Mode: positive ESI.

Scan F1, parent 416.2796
TALL [50-100%]: 398.2689 [C25H36NO3+ (H2O lost)],200.0919 [C9H14NO4+]. MEDIUM [15-50%]: 168.1020 [C9H14NO2+],156.1020 [C8H14NO2+],380.2587 [C25H34NO2+ (2 H2O lost)],399.2722. SHORT [0-15%]: 214.1074 [C10H16NO4+],119.0857 [C9H11+],416.2788 [precursor],344.2222 [C21H30NO3+ (C4H8O lost)],326.2113 [C21H28NO2+ (C4H10O2 lost)],161.1325 [C12H17+],163.1481 [C12H19+],182.1176 [C10H16NO2+],374.2690 [C23H36NO3+ (C2H2O lost)],302.2112 [C19H28NO2+ (C6H10O2 lost)],213.1642 [C16H21+],170.1176 [C9H16NO2+],225.1641 [C17H21+ (C8H17NO4 lost)],215.1107,261.1856 [C17H25O2+ (C8H13NO2 lost)],105.0700 [C8H9+],95.0856 [C7H11+],121.0650,397.2911,147.1167 [C11H15+],370.2759,201.0953.
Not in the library, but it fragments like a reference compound (CCC(C)c1c(O)c(C(=O)C2C3C(C)CC(C)CC3C=CC2C2(C)OC2C)c(O)n1C) offset by -14.0157 = -CH2. Ion C25H38NO4+, neutral C25H37NO4. Suggests one CH2 fewer (demethylated form or lower homolog). The scaffold is a hypothesis. RT = 6.7 min

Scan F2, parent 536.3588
TALL [50-100%]: 209.1173 [C12H17O3+],135.0805 [C9H11O+],251.1642 [C15H23O3+]. MEDIUM [15-50%]: 173.0962 [C12H13O+]. SHORT [0-15%]: 309.2060 [C18H29O4+],75.0441 [C3H7O2+],117.0910 [C6H13O2+],210.1207,252.1677,191.1068,253.1434,495.2706,175.1117,136.0840,235.1324,101.0599.
Likely formula C30H46O7 ([M+NH4]+, ion C30H50NO7+). Class: Benzene and substituted derivatives. RT = 6.8 min

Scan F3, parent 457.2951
TALL [50-100%]: 69.0700 [C5H9+],457.2939 [precursor],203.1796 [C15H23+]. MEDIUM [15-50%]: 83.0856 [C6H11+],107.0856 [C8H11+],119.0857 [C9H11+],95.0856 [C7H11+],439.2826,81.0699 [C6H9+],177.0888,133.1013 [C10H13+],123.1170 [C9H15+],147.1169 [C11H15+],421.2736 [C28H37O3+ (2 H2O lost)],121.1012 [C9H13+],109.1012 [C8H13+],57.0702 [C4H9+],135.1169 [C10H15+],161.1326 [C12H17+],207.0998,93.0699 [C7H9+],189.0913 [C12H13O2+]. SHORT [0-15%]: 315.1588 [C19H23O4+ (C9H18O lost)],297.1490 [C19H21O3+ (C9H20O2 lost)],145.1015 [C11H13+],137.1326 [C10H17+],163.1483 [C12H19+],173.0961 [C12H13O+].
Ion formula C28H41O5+; adduct and structure open. RT = 6.6 min

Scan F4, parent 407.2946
TALL [50-100%]: 407.2946 [precursor],69.0700 [C5H9+],154.0500. MEDIUM [15-50%]: 210.1127,110.0966,301.2524 [C21H33O+ (C7H6O lost)],83.0856 [C6H11+],379.2996 [C27H39O+ (CO lost)],95.0856 [C7H11+],81.0699 [C6H9+],389.2840 [C28H37O+ (H2O lost)],133.0650 [C9H9O+],57.0702 [C4H9+]. SHORT [0-15%]: 121.1014 [C9H13+],107.0857 [C8H11+],93.0700 [C7H9+],243.1380 [C16H19O2+ (C12H20 lost)],109.1013 [C8H13+],173.0964 [C12H13O+],123.1168 [C9H15+],281.1541 [C19H21O2+ (C9H18 lost)],283.1696 [C19H23O2+ (C9H16 lost)],265.1585 [C19H21O+ (C9H18O lost)],337.2143,241.1227 [C16H17O2+ (C12H22 lost)],229.1235,189.0916 [C12H13O2+],213.1272 [C15H17O+ (C13H22O lost)].
Ion formula C28H39O2+; adduct and structure open. Another ion of the same compound would help confirm this. RT = 6.6 min

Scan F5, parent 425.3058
TALL [50-100%]: 425.3057 [precursor]. MEDIUM [15-50%]: 229.1588 [C16H21O+ (C12H20O2 lost)],71.0492 [C4H7O+],69.0700 [C5H9+],81.0700 [C6H9+],173.0963 [C12H13O+],407.2953 [C28H39O2+ (H2O lost)],83.0856 [C6H11+],171.1169 [C13H15+],123.1169 [C9H15+],95.0855 [C7H11+]. SHORT [0-15%]: 267.1743 [C19H23O+ (C9H18O2 lost)],107.0856 [C8H11+],109.1012 [C8H13+],283.1696 [C19H23O2+ (C9H18O lost)],57.0702 [C4H9+],171.0807 [C12H11O+],93.0699 [C7H9+],121.1013 [C9H13+],265.1588 [C19H21O+ (C9H20O2 lost)],227.1432 [C16H19O+ (C12H22O2 lost)],263.1434,187.1120 [C13H15O+],199.1117 [C14H15O+],389.2838 [C28H37O+ (2 H2O lost)],161.1328 [C12H17+],225.1280 [C16H17O+],131.0857 [C10H11+].
Ion formula C28H41O3+; adduct and structure open. RT = 6.6 min

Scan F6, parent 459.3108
TALL [50-100%]: 191.1068 [C12H15O2+]. MEDIUM [15-50%]: 135.0805 [C9H11O+],459.3104 [precursor],173.0962 [C12H13O+],107.0856 [C8H11+]. SHORT [0-15%]: 69.0700 [C5H9+],441.3000 [C28H41O4+ (H2O lost)],95.0856 [C7H11+],83.0856 [C6H11+],147.1170 [C11H15+],192.1101,123.1169 [C9H15+],423.2898 [C28H39O3+ (2 H2O lost)],161.1325 [C12H17+],81.0700 [C6H9+],109.1012 [C8H13+],57.0702 [C4H9+],121.1012 [C9H13+],133.1011 [C10H13+],93.0699 [C7H9+],119.0855 [C9H11+],161.0962 [C11H13O+],135.1167 [C10H15+],105.0700 [C8H9+],323.1642,309.2070,145.1012,159.1168.
Ion formula C28H43O5+; adduct and structure open. RT = 6.8 min

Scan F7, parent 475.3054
TALL [50-100%]: 191.1068 [C12H15O2+]. MEDIUM [15-50%]: 173.0962 [C12H13O+]. SHORT [0-15%]: 475.3076 [precursor],69.0700 [C5H9+],135.0806 [C9H11O+],107.0856 [C8H11+],147.1168 [C11H15+],95.0856 [C7H11+],457.2955 [C28H41O5+ (H2O lost)],81.0699 [C6H9+],123.1168 [C9H15+],323.1643,83.0855,229.1953,220.1336,121.1012,309.2078,119.0855,159.1169,439.2851,109.1013,57.0702,133.1013,217.1952,135.1169,93.0700,161.1326,253.1422.
Ion formula C28H43O6+; adduct and structure open. RT = 6.5 min

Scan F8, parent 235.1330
TALL [50-100%]: 235.1328 [precursor]. MEDIUM [15-50%]: 179.1067 [C11H15O2+ (C3H4O lost)],175.1118 [C12H15O+ (C2H4O2 lost)]. SHORT [0-15%]: 159.1168 [C12H15+ (C2H4O3 lost)],157.1012 [C12H13+ (C2H6O3 lost)],189.1274 [C13H17O+ (CH2O2 lost)],217.0860,57.0702 [C4H9+ (C10H10O3 lost)],185.0961 [C13H13O+ (CH6O2 lost)],203.1067 [C13H15O2+ (CH4O lost)],147.1169 [C11H15+ (C3H4O3 lost)],193.1224 [C12H17O2+ (C2H2O lost)],139.0390 [C7H7O3+ (C7H12 lost)],119.0856 [C9H11+ (C5H8O3 lost)],161.0962 [C11H13O+ (C3H6O2 lost)],191.1430 [C13H19O+ (CO2 lost)],142.0777 [C11H10+•],131.0856 [C10H11+ (C4H8O3 lost)],176.1195 [C12H16O+•],191.0703 [C11H11O3+ (C3H8 lost)],105.0699 [C8H9+ (C6H10O3 lost)],144.0934 [C11H12+•],207.1381 [C13H19O2+ (CO lost)],147.0805 [C10H11O+ (C4H8O2 lost)],133.1012 [C10H13+ (C4H6O3 lost)],189.0913 [C12H13O2+ (C2H6O lost)],175.0757 [C11H11O2+ (C3H8O lost)],123.0804 [C8H11O+ (C6H8O2 lost)].
Ion formula C14H19O3+; adduct and structure open. Class: Pyrans. RT = 6.9 min

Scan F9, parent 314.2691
TALL [50-100%]: 279.2320 [C18H31O2+ (H2O + NH3 lost)],95.0856 [C7H11+]. MEDIUM [15-50%]: 81.0700 [C6H9+],107.0856 [C8H11+],149.0962 [C10H13O+ (C8H23NO2 lost)],93.0700 [C7H9+],243.2108 [C18H27+ (H9NO3 lost)],261.2216 [C18H29O+ (2 H2O + NH3 lost)],167.1068 [C10H15O2+ (C8H21NO lost)],121.1013 [C9H13+ (C9H23NO3 lost)],67.0544 [C5H7+],135.0806 [C9H11O+ (C9H25NO2 lost)],219.2108 [C16H27+ (C2H9NO3 lost)],109.1013 [C8H13+],153.0911 [C9H13O2+ (C9H23NO lost)],69.0700 [C5H9+],131.0856 [C10H11+ (C8H25NO3 lost)],135.1169 [C10H15+ (C8H21NO3 lost)],181.1225,123.1169 [C9H15+ (C9H21NO3 lost)],163.1119 [C11H15O+ (C7H21NO2 lost)]. SHORT [0-15%]: 83.0856 [C6H11+],145.1013 [C11H13+ (C7H23NO3 lost)],280.2350,173.1325,159.1168 [C12H15+ (C6H21NO3 lost)],149.0598,137.1326 [C10H17+ (C8H19NO3 lost)].
Likely formula C18H32O3 ([M+NH4]+, ion C18H36NO3+). RT = 6.5 min

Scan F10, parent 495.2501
TALL [50-100%]: 227.0834 [C12H16ClO2+]. MEDIUM [15-50%]: 135.0805 [C9H11O+]. SHORT [0-15%]: 173.0962 [C12H13O+],359.1406,228.0865,184.0735,104.1071,107.0491,136.0838,354.0624,453.2786,57.0702,177.0883.
Likely formula C27H39ClO6 ([M+H]+, ion C27H40ClO6+). Class: Benzene and substituted derivatives. RT = 6.6 min.
Candidates for C27H39ClO6 [M+H]+, with the chance of each: 0.22 CCCCOCCOCC(O)COc1ccc(C(C)(C)c2ccc(OCC(O)CCl)cc2)cc1 (in silico) | 0.78 none of these

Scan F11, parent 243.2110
TALL [50-100%]: 243.2109 [precursor]. MEDIUM [15-50%]: 131.0857 [C10H11+ (C8H16 lost)],173.1326 [C13H17+ (C5H10 lost)],159.1169 [C12H15+ (C6H12 lost)]. SHORT [0-15%]: 145.1013 [C11H13+ (C7H14 lost)],187.1483 [C14H19+ (C4H8 lost)],161.1326 [C12H17+ (C6H10 lost)],121.1013 [C9H13+ (C9H14 lost)],117.0699 [C9H9+ (C9H18 lost)],133.1014 [C10H13+ (C8H14 lost)],147.1169 [C11H15+ (C7H12 lost)],201.1638 [C15H21+ (C3H6 lost)],95.0856 [C7H11+ (C11H16 lost)],81.0700 [C6H9+ (C12H18 lost)],119.0857 [C9H11+ (C9H16 lost)],105.0700 [C8H9+ (C10H18 lost)],109.1012 [C8H13+ (C10H14 lost)],215.1793 [C16H23+ (C2H4 lost)],93.0700 [C7H9+ (C11H18 lost)],135.1171 [C10H15+ (C8H12 lost)],91.0543 [C7H7+ (C11H20 lost)],57.0702 [C4H9+ (C14H18 lost)],67.0544 [C5H7+ (C13H20 lost)],149.1326 [C11H17+ (C7H10 lost)],107.0856 [C8H11+ (C10H16 lost)],69.0702 [C5H9+ (C13H18 lost)],71.0857 [C5H11+ (C13H16 lost)],175.1484 [C13H19+ (C5H8 lost)].
Ion formula C18H27+; adduct and structure open. RT = 6.5 min.
Candidates for C18H28O [M+H-H2O]+, with the chance of each: 0.04 CCC=CCC=CCC=CC=CC(O)CC=CCC (in silico) | 0.03 CCC=CCC=CC=CC(O)CC=CCC=CCC (in silico) | 0.03 CCC=CCC=CCC=CCC=CC=CC(O)CC (in silico) | 0.90 none of these

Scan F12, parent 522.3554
TALL [50-100%]: 184.0734 [C5H15NO4P+]. MEDIUM [15-50%]: 104.1071 [C5H14NO+],308.2947 [C20H38NO+],522.3560 [precursor]. SHORT [0-15%]: 86.0965 [C5H12N+],504.3453 [C26H51NO6P+ (H2O lost)],124.9998 [C2H6O4P+],60.0811,185.0770,481.2921,309.2981,434.2964.
Fragments are those of a lysophosphatidylcholine. Mass fits LPC 18:1, C26H52NO7P, as [M+H]+. RT = 6.6 min

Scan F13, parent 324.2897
TALL [50-100%]: 62.0603 [C2H8NO+]. MEDIUM [15-50%]: 307.2628 [C20H35O2+ (NH3 lost)],324.2896 [precursor]. SHORT [0-15%]: 81.0700 [C6H9+],95.0856 [C7H11+],67.0544 [C5H7+],109.1012 [C8H13+],69.0700 [C5H9+],308.2665,83.0855 [C6H11+],276.9958,123.1168,57.0702,93.0700,307.2281,121.1014,306.2810,107.0854,97.1014,55.0547.
Ion formula C20H38NO2+; adduct and structure open. RT = 6.5 min

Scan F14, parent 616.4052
TALL [50-100%]: 138.0915 [C8H12NO+],436.3422 [C26H46NO4+ (C6H12O6 lost)]. MEDIUM [15-50%]: 388.3210 [C25H42NO2+],418.3317 [C26H44NO3+ (C6H14O7 lost)],126.0914 [C7H12NO+],156.1020 [C8H14NO2+]. SHORT [0-15%]: 94.0652 [C6H8N+],400.3208,280.2636 [C18H34NO+],82.0652 [C5H8N+],372.3261 [C25H42NO+],437.3458,81.0700 [C6H9+],120.0808 [C8H10N+],95.0856 [C7H11+],83.0856 [C6H11+],598.3948 [C32H56NO9+ (H2O lost)],263.2372 [C18H31O+],108.0809 [C7H10N+],93.0700 [C7H9+],85.0285 [C4H5O2+],139.0949,79.0543,98.0965,95.0492,406.3312,389.3242,69.0700.
Likely formula C32H57NO10 ([M+H]+, ion C32H58NO10+). RT = 6.7 min

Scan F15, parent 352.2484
TALL [50-100%]: 137.0963 [C9H13O+],133.1013 [C10H13+],161.1326 [C12H17+ (C8H17NO4 lost)],119.0857 [C9H11+],334.2011,81.0700 [C6H9+],95.0856 [C7H11+],121.1014 [C9H13+],93.0699 [C7H9+]. MEDIUM [15-50%]: 67.0544 [C5H7+],109.1014 [C8H13+],147.1170 [C11H15+],105.0700 [C8H9+],91.0542 [C7H7+],123.1169 [C9H15+],239.1796 [C18H23+ (C2H11NO4 lost)],275.2011 [C18H27O2+ (C2H7NO2 lost)],159.1170 [C12H15+ (C8H19NO4 lost)],173.1324 [C13H17+ (C7H17NO4 lost)],107.0857 [C8H11+],154.0502 [C7H8NO3+ (C13H26O lost)],79.0543 [C6H7+],58.0654,69.0700 [C5H9+],183.1178 [C14H15+ (C6H19NO4 lost)],135.1170 [C10H15+],171.1173 [C13H15+ (C7H19NO4 lost)],258.1701 [C13H24NO4+ (C7H10 lost)].
Ion formula C20H34NO4+; adduct and structure open. RT = 6.7 min

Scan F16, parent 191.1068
TALL [50-100%]: 191.1067 [precursor]. MEDIUM [15-50%]: 135.0805 [C9H11O+ (C3H4O lost)]. SHORT [0-15%]: 174.0551,107.0492 [C7H7O+ (C5H8O lost)],147.0805 [C10H11O+ (C2H4O lost)],136.0840,57.0338 [C3H5O+ (C9H10O lost)],167.9771,165.0910,173.0962,95.0493,139.9821,119.0856,161.0962,149.0961,145.0647,145.1012.
Ion formula C12H15O2+; adduct and structure open. RT = 6.7 min

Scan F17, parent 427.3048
TALL [50-100%]: 129.0547 [C6H9O3+],69.0336 [C4H5O+]. MEDIUM [15-50%]: 95.0856 [C7H11+],81.0700 [C6H9+],83.0492 [C5H7O+],409.2953 [C24H41O5+ (H2O lost)],67.0544 [C5H7+],111.0441 [C6H7O2+],109.1012 [C8H13+],99.0441 [C5H7O2+],147.0653 [C6H11O4+],263.2371 [C18H31O+ (C6H12O5 lost)]. SHORT [0-15%]: 69.0700 [C5H9+],123.1169 [C9H15+],85.0284 [C4H5O2+],83.0856 [C6H11+],245.2265 [C18H29+ (C6H14O6 lost)],121.1012 [C9H13+],55.0546 [C4H7+],71.0492 [C4H7O+],93.0699 [C7H9+],107.0855 [C8H11+],61.0287 [C2H5O2+],81.0336 [C5H5O+],133.1013 [C10H13+],165.0759 [C6H13O5+],97.1013 [C7H13+],135.1169 [C10H15+].
Ion formula C24H43O6+; adduct and structure open. Class: Fatty Acyls. RT = 6.8 min.
Candidates, with the chance of each: 0.09 CCCCCC=CCC=CCCCCCCCC(=O)OC(CO)C1OCC(O)C1O as [M+H]+ | 0.04 CCCCCCC(O)CC=CCCCCCCCC(=O)OC(CO)C1OCC(O)C1O as [M+H-H2O]+ | 0.87 none of these

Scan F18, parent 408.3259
TALL [50-100%]: 408.3262 [precursor]. SHORT [0-15%]: 69.0700 [C5H9+],110.0965 [C7H12N+],301.2524 [C21H33O+ (C7H9N lost)],83.0856 [C6H11+],130.0500,95.0856 [C7H11+],81.0699 [C6H9+],57.0702 [C4H9+],174.1042 [C12H14O+•],147.0801 [C10H11O+],107.0855 [C8H11+],93.0699 [C7H9+],109.1012 [C8H13+],129.0661,173.0961 [C12H13O+],175.1118 [C12H15O+],119.0857 [C9H11+],121.1012 [C9H13+],391.2996 [C28H39O+ (NH3 lost)],145.1013 [C11H13+],154.0500,123.1169 [C9H15+],55.0546 [C4H7+],133.1013 [C10H13+],105.0700 [C8H9+],157.1010 [C12H13+],302.2578.
Tentative composition C28H42NO+. RT = 6.7 min

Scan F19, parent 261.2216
TALL [50-100%]: 261.2214 [precursor],243.2108 [C18H27+ (H2O lost)]. SHORT [0-15%]: 131.0856 [C10H11+ (C8H18O lost)],173.1326 [C13H17+ (C5H12O lost)],121.1012 [C9H13+ (C9H16O lost)],149.0962 [C10H13O+ (C8H16 lost)],159.1169 [C12H15+ (C6H14O lost)],145.1013 [C11H13+ (C7H16O lost)],161.1326 [C12H17+ (C6H12O lost)],133.1013 [C10H13+ (C8H16O lost)],244.2142,147.1170 [C11H15+ (C7H14O lost)],95.0856 [C7H11+ (C11H18O lost)],81.0700 [C6H9+ (C12H20O lost)],187.1483 [C14H19+ (C4H10O lost)],135.1169 [C10H15+ (C8H14O lost)],217.1951 [C16H25+ (C2H4O lost)],93.0699 [C7H9+ (C11H20O lost)],107.0856 [C8H11+ (C10H18O lost)],109.1013 [C8H13+ (C10H16O lost)],119.0856 [C9H11+ (C9H18O lost)],105.0700 [C8H9+ (C10H20O lost)],177.1637 [C13H21+ (C5H8O lost)],163.1483 [C12H19+ (C6H10O lost)],135.0804 [C9H11O+ (C9H18 lost)],67.0544 [C5H7+ (C13H22O lost)],91.0542 [C7H7+ (C11H22O lost)],149.1325 [C11H17+ (C7H12O lost)].
Ion formula C18H29O+; adduct and structure open. Class: Fatty Acyls. RT = 6.5 min

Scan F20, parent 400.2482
TALL [50-100%]: 201.1639 [C15H21+ (C9H13NO4 lost)]. MEDIUM [15-50%]: 196.0970 [C10H14NO3+],400.2472 [precursor],145.1012 [C11H13+],200.0919 [C9H14NO4+],382.2751,105.0700 [C8H9+],107.0856 [C8H11+],156.1020 [C8H14NO2+],382.2361,159.1169 [C12H15+]. SHORT [0-15%]: 178.0863 [C10H12NO2+],81.0699 [C6H9+],95.0856 [C7H11+],188.0554,84.0445 [C4H6NO+],119.0856 [C9H11+],202.1672,109.1013 [C8H13+],149.1326 [C11H17+],93.0699 [C7H9+],121.1012 [C9H13+],163.1482 [C12H19+],182.0811 [C9H12NO3+],187.1483 [C14H19+],152.0343 [C7H6NO3+],133.1013 [C10H13+],79.0543 [C6H7+].
Likely formula C24H33NO4 ([M+H]+, ion C24H34NO4+). RT = 6.9 min.
Candidates for C24H33NO4 [M+H]+, with the chance of each: 0.17 CC=CC=CC1C=CC2CC(C)CCC2C1(C)C(=O)C1C(=O)NC(C(C)O)C1=O | 0.07 CC=CC=CC1C=CC2CC(C)CCC2C1(C)C(=O)C1=C(O)C(CO)N(C)C1=O (in silico) | 0.76 none of these

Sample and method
Sample origin: Alternaria
Mass spectrometer: Q Exactive
Time: 3 weeks
Extract: ethyl acetate
Method: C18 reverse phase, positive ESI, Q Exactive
Material: fungal culture extract
Dataset: Chemical and Genetic Fungal Diversity
